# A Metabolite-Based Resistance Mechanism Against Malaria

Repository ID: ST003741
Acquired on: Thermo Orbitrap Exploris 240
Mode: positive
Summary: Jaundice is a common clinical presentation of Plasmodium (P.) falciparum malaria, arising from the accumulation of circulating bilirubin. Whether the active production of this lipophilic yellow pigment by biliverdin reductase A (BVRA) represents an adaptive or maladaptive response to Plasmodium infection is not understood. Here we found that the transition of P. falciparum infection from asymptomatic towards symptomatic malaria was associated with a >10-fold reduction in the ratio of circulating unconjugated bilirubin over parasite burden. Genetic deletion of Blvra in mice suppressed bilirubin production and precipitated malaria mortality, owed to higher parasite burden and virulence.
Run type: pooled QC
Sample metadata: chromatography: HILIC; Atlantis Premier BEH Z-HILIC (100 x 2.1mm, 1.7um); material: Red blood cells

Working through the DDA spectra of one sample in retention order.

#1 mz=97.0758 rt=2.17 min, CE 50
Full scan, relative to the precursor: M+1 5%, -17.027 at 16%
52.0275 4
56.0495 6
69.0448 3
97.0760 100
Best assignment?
Composition C5H9N2+; not identified further.
Annotated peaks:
m/z 97.0760 C5H9N2+ precursor
m/z 69.0448 C3H5N2+ (loss of C2H4)
m/z 56.0495 C3H6N+ (loss of C2H3N)

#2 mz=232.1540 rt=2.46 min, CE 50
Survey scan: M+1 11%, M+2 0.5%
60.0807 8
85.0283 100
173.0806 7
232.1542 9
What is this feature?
Composition C11H22NO4+; not identified further. Class: Fatty Acyls.
Annotated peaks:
m/z 232.1542 C11H22NO4+ precursor
m/z 173.0806 C8H13O4+ (loss of C3H9N)
m/z 85.0283 C4H5O2+ (loss of C7H17NO2)
m/z 60.0807 C3H10N+ (loss of C8H12O4)

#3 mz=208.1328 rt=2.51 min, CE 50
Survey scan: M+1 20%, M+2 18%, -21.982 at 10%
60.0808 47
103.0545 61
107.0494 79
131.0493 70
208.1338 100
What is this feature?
Composition C12H18NO2+; not identified further.
Annotated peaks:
m/z 208.1338 C12H18NO2+ precursor
m/z 131.0493 C9H7O+ (loss of C3H11NO)
m/z 107.0494 C7H7O+ (loss of C5H11NO)
m/z 103.0545 C8H7+ (loss of C4H11NO2)
m/z 60.0808 C3H10N+ (loss of C9H8O2)

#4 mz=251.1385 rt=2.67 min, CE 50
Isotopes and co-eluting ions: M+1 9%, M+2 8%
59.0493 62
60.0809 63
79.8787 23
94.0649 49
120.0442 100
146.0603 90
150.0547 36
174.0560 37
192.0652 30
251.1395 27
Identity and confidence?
Composition C13H19N2O3+; not identified further.
Annotated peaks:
m/z 251.1395 C13H19N2O3+ precursor
m/z 192.0652 C10H10NO3+ (loss of C3H9N)
m/z 150.0547 C8H8NO2+ (loss of C5H11NO)
m/z 146.0603 C9H8NO+ (loss of C4H11NO2)
m/z 120.0442 C7H6NO+ (loss of C6H13NO2)
m/z 94.0649 C6H8N+ (loss of C7H11NO3)
m/z 60.0809 C3H10N+ (loss of C10H9NO3)
m/z 59.0493 C3H7O+ (loss of C10H12N2O2)

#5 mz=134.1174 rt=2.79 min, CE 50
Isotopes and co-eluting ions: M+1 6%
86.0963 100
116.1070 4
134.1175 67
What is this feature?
Composition C6H16NO2+; not identified further. Class: Organonitrogen compounds.
Annotated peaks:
m/z 134.1175 C6H16NO2+ precursor
m/z 116.1070 C6H14NO+ (loss of H2O)
m/z 86.0963 C5H12N+ (loss of CH4O2)

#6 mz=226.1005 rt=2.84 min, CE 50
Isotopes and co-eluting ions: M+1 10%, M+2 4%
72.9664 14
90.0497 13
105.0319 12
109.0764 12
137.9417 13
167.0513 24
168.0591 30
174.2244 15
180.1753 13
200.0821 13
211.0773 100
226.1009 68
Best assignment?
Ion C10H16N3OS+, likely [M+H]+ of C10H15N3OS; structure open.
Annotated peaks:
m/z 226.1009 C10H16N3OS+ precursor
m/z 211.0773 C9H13N3OS+•
m/z 168.0591 C7H10N3S+ (loss of C3H6O)
m/z 167.0513 C7H9N3S+•
m/z 109.0764 C6H9N2+ (loss of C4H7NOS)
m/z 105.0319 C5H3N3+•

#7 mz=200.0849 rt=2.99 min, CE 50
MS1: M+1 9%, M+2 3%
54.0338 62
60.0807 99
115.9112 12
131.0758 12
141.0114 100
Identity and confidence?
Ion formula probably C8H14N3OS+.
Annotated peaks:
m/z 141.0114 C5H5N2OS+ (loss of C3H9N)
m/z 60.0807 C3H10N+ (loss of C5H4N2OS)
m/z 54.0338 C3H4N+ (loss of C5H10N2OS)

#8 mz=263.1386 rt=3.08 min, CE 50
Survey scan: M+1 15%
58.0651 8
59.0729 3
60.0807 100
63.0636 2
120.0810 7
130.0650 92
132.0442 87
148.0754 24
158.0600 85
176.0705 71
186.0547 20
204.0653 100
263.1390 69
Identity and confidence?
Composition C14H19N2O3+; not identified further.
Annotated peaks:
m/z 263.1390 C14H19N2O3+ precursor
m/z 204.0653 C11H10NO3+ (loss of C3H9N)
m/z 186.0547 C11H8NO2+ (loss of C3H11NO)
m/z 176.0705 C10H10NO2+ (loss of C4H9NO)
m/z 158.0600 C10H8NO+ (loss of C4H11NO2)
m/z 148.0754 C9H10NO+ (loss of C5H9NO2)
m/z 132.0442 C8H6NO+ (loss of C6H13NO2)
m/z 130.0650 C9H8N+ (loss of C5H11NO3)
m/z 120.0810 C8H10N+ (loss of C6H9NO3)
m/z 60.0807 C3H10N+
m/z 58.0651 C3H8N+

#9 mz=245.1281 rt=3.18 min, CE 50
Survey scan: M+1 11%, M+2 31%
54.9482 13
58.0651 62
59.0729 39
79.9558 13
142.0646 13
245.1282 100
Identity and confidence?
Composition C14H17N2O2+; not identified further.
Annotated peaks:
m/z 245.1282 C14H17N2O2+ precursor
m/z 142.0646 C10H8N+ (loss of C4H9NO2)
m/z 58.0651 C3H8N+ (loss of C11H9NO2)

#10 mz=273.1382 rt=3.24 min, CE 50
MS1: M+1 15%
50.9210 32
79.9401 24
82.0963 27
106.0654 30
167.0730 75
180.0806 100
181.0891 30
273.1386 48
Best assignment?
Composition C19H17N2+; not identified further.
Annotated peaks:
m/z 273.1386 C19H17N2+ precursor
m/z 181.0891 C13H11N+•
m/z 180.0806 C13H10N+ (loss of C6H7N)
m/z 167.0730 C12H9N+•
m/z 106.0654 C7H8N+ (loss of C12H9N)
Ranked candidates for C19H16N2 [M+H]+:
9-(2-pyridin-2-ylethyl)carbazole, c1ccc(CCn2c3ccccc3c3ccccc32)nc1 8%
9-(2-pyridin-4-ylethyl)carbazole, c1ccc2c(c1)c1ccccc1n2CCc1ccncc1 6%
not listed 86%

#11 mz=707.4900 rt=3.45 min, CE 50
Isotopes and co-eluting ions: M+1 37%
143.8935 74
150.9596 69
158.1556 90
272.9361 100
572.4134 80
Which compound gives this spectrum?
Unassigned.

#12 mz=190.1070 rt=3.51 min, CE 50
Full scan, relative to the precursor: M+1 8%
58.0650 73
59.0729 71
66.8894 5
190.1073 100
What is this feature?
Composition C8H16NO4+; not identified further.
Annotated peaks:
m/z 190.1073 C8H16NO4+ precursor
m/z 58.0650 C3H8N+ (loss of C5H8O4)

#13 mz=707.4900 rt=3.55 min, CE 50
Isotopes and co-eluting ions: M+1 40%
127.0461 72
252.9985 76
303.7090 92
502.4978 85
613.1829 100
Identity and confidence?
Unknown.

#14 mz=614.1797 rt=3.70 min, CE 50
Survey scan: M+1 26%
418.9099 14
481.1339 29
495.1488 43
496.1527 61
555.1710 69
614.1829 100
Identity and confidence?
No confident match or formula.

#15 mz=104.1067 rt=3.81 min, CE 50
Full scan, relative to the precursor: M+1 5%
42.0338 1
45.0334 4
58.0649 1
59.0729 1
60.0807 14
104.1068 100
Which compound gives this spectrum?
[M]+ of C5H14NO: Choline, C[N+](C)(C)CCO. Class: Organonitrogen compounds.
Annotated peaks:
m/z 104.1068 C5H14NO+ precursor
m/z 60.0807 C3H10N+ protonated trimethylamine
m/z 58.0649 C3H8N+ dimethyliminium
m/z 45.0334 C2H5O+ (loss of C3H9N)
m/z 42.0338 C2H4N+ (loss of C3H10O)
Ranked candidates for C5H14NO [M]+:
Choline, C[N+](C)(C)CCO 94%
not listed 6%

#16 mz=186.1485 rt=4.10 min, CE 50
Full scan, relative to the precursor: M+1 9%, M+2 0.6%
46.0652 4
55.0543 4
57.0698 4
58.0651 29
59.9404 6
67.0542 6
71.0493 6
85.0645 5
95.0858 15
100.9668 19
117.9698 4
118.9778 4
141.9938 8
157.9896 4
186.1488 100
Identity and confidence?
Ion C10H20NO2+, likely [M+H]+ of C10H19NO2; structure open.
Annotated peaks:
m/z 186.1488 C10H20NO2+ precursor
m/z 95.0858 C7H11+ (loss of C3H9NO2)
m/z 85.0645 C5H9O+ (loss of C5H11NO)
m/z 71.0493 C4H7O+ (loss of C6H13NO)
m/z 67.0542 C5H7+ (loss of C5H13NO2)
m/z 58.0651 C3H8N+ (loss of C7H12O2)
m/z 57.0698 C4H9+ (loss of C6H11NO2)
m/z 55.0543 C4H7+ (loss of C6H13NO2)
m/z 46.0652 C2H8N+ (loss of C8H12O2)

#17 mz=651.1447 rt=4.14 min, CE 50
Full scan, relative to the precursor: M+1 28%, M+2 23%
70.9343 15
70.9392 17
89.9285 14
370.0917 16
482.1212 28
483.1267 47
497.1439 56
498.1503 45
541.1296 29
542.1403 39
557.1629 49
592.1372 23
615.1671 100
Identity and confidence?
Not annotated.

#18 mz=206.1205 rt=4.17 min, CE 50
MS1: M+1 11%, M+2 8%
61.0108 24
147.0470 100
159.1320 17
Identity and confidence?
Composition C9H20NO2S+; not identified further.
Annotated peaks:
m/z 147.0470 C6H11O2S+ (loss of C3H9N)
m/z 61.0108 C2H5S+ (loss of C7H15NO2)

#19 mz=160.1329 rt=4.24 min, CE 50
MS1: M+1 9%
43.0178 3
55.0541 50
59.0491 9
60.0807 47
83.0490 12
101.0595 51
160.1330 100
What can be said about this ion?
Composition C8H18NO2+; not identified further.
Annotated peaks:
m/z 160.1330 C8H18NO2+ precursor
m/z 101.0595 C5H9O2+ (loss of C3H9N)
m/z 83.0490 C5H7O+ (loss of C3H11NO)
m/z 60.0807 C3H10N+ (loss of C5H8O2)
m/z 59.0491 C3H7O+ (loss of C5H11NO)
m/z 55.0541 C4H7+ (loss of C4H11NO2)
m/z 43.0178 C2H3O+ (loss of C6H15NO)

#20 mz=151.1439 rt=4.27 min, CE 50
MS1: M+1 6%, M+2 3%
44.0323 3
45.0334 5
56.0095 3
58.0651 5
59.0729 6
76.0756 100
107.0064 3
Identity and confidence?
Composition C6H19N2O2+; not identified further. Class: Organonitrogen compounds.
Annotated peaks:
m/z 76.0756 C3H10NO+ (loss of C3H9NO)
m/z 58.0651 C3H8N+ (loss of C3H11NO2)
m/z 45.0334 C2H5O+ (loss of C4H14N2O)

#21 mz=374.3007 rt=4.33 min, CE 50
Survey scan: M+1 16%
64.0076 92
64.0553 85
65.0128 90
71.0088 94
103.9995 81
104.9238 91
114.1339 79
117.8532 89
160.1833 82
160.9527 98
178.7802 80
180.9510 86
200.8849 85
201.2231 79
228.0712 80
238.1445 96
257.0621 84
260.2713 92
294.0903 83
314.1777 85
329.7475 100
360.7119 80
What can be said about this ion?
No confident match or formula.

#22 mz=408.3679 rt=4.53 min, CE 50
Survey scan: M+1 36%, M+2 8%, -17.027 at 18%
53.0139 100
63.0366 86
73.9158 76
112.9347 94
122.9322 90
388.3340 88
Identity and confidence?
No confident match or formula.

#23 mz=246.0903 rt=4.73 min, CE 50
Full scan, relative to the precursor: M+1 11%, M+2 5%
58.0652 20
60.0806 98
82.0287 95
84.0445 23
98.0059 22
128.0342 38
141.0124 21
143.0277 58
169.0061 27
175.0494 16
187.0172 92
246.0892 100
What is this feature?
Composition C9H16N3O3S+; not identified further. Class: Carboxylic acids and derivatives.
Annotated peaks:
m/z 246.0892 C9H16N3O3S+ precursor
m/z 187.0172 C6H7N2O3S+ (loss of C3H9N)
m/z 169.0061 C6H5N2O2S+ (loss of C3H11NO)
m/z 143.0277 C5H7N2OS+ (loss of C4H9NO2)
m/z 141.0124 C5H5N2OS+ (loss of C4H11NO2)
m/z 128.0342 C5H6NO3+ (loss of C4H10N2S)
m/z 98.0059 C4H4NS+ (loss of C5H12N2O3)
m/z 84.0445 C4H6NO+ (loss of C5H10N2O2S)
m/z 82.0287 C4H4NO+ (loss of C5H12N2O2S)
m/z 60.0806 C3H10N+ (loss of C6H6N2O3S)
m/z 58.0652 C3H8N+ (loss of C6H8N2O3S)
Ranked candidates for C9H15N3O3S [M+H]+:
C[N+](C)(C)C(CC1NC(=S)NC1=O)C(=O)[O-] (in silico) 8%
C[N+](C)(C)C(C(=O)[O-])C(O)c1c[nH]c(=S)[nH]1 6%
not listed 86%

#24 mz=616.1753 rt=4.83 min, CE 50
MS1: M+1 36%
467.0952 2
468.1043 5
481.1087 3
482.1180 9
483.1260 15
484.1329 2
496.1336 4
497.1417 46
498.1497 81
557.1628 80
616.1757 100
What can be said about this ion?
Unknown.

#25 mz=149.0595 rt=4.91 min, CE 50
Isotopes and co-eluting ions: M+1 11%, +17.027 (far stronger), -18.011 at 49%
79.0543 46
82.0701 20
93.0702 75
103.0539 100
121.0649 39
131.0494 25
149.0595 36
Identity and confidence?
Composition C9H9O2+; not identified further.
Annotated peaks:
m/z 149.0595 C9H9O2+ precursor
m/z 131.0494 C9H7O+ (loss of H2O)
m/z 121.0649 C8H9O+ (loss of CO)
m/z 103.0539 C8H7+ (loss of CH2O2)
m/z 93.0702 C7H9+ (loss of C2O2)
m/z 79.0543 C6H7+ (loss of C3H2O2)
